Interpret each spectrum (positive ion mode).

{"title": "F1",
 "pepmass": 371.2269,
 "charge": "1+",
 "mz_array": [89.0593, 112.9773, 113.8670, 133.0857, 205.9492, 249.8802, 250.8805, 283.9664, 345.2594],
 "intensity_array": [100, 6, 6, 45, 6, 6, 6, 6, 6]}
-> Composition C16H35O9+; not identified further. Confidence 0.91. Observed at 225 s.
Fragment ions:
89.0593 C4H9O2+
133.0857 C6H13O3+

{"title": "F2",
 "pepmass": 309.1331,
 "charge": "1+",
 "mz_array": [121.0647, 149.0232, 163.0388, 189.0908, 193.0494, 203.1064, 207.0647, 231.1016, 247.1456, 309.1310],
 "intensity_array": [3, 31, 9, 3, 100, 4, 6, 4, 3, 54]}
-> Composition C16H21O6+; not identified further. Confidence 0.98. Observed at 583 s.
Fragment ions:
149.0232 C8H5O3+
163.0388 C9H7O3+
193.0494 C10H9O4+
203.1064 C13H15O2+
207.0647 C11H11O4+
309.1310 C16H21O6+ (precursor)

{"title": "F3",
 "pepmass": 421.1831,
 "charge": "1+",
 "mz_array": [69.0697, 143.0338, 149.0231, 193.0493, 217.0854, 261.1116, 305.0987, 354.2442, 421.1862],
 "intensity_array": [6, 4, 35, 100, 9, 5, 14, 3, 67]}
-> No confident match or formula. Observed at 720 s.

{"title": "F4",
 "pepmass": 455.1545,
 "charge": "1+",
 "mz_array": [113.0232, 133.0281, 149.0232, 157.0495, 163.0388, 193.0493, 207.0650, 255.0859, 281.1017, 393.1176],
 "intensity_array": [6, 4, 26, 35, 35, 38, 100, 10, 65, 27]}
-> Tentative composition C21H27O11+. Confidence 0.77. Observed at 732 s.
Fragment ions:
113.0232 C5H5O3+
133.0281 C8H5O2+
149.0232 C8H5O3+
157.0495 C7H9O4+
163.0388 C9H7O3+
193.0493 C10H9O4+
207.0650 C11H11O4+
255.0859 C12H15O6+
281.1017 C14H17O6+
393.1176 C19H21O9+ (C2H6O2 lost)

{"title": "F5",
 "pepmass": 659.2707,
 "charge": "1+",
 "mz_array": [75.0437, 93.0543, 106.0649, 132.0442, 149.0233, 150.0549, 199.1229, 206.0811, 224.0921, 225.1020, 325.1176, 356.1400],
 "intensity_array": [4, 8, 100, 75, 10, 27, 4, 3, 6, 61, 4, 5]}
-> Ion C35H39N4O9+, likely [M+H]+ of C35H38N4O9; structure open. Confidence 0.90. Observed at 747 s.
Fragment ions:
93.0543 C3H9O3+
106.0649 C7H8N+
132.0442 C8H6NO+
149.0233 C8H5O3+
150.0549 C8H8NO2+
224.0921 C11H14NO4+
225.1020 C14H13N2O+
Candidates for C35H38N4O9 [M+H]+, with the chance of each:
O=C(Nc1ccc(Cc2ccc(NC(=O)OCC(O)CO)cc2)cc1)Nc1ccc(Cc2ccc(NC(=O)OCC(O)CO)cc2)cc1 (in silico): 0.20
something else: 0.80

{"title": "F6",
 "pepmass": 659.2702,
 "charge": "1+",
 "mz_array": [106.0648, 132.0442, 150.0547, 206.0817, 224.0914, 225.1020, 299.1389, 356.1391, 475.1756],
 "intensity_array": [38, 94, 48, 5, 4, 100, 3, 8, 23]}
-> Ion C35H39N4O9+, likely [M+H]+ of C35H38N4O9; structure open. Confidence 0.91. Observed at 776 s.
Fragment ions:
106.0648 C7H8N+
132.0442 C8H6NO+
150.0547 C8H8NO2+
206.0817 C11H12NO3+
224.0914 C11H14NO4+
225.1020 C14H13N2O+
356.1391 C22H18N3O2+
475.1756 C28H27O7+
Candidates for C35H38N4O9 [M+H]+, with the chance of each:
O=C(Nc1ccc(Cc2ccc(NC(=O)OCC(O)CO)cc2)cc1)Nc1ccc(Cc2ccc(NC(=O)OCC(O)CO)cc2)cc1 (in silico): 0.20
something else: 0.80

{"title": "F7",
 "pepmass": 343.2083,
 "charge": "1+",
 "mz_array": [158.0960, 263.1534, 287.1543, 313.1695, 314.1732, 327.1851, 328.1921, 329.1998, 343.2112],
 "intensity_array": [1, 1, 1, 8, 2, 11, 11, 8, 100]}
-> Not annotated. Observed at 847 s.

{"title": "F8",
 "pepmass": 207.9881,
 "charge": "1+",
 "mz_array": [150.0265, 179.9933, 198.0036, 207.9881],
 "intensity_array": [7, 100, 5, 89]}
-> Composition C9H6NOS2+; not identified further. Class: Benzothiazoles. Possibly formed in the source. Confidence 0.97. Observed at 861 s.
Fragment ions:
179.9933 C8H6NS2+ (CO lost)
207.9881 C9H6NOS2+ (precursor)

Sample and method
Source given for the study: environmental samples
Instrument: Q Exactive
Preparation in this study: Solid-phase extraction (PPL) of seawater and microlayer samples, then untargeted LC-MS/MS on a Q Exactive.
Setting: seaspray mesocosm
Extract: solid-phase extraction (PPL)
Material: dissolved organic matter
Project: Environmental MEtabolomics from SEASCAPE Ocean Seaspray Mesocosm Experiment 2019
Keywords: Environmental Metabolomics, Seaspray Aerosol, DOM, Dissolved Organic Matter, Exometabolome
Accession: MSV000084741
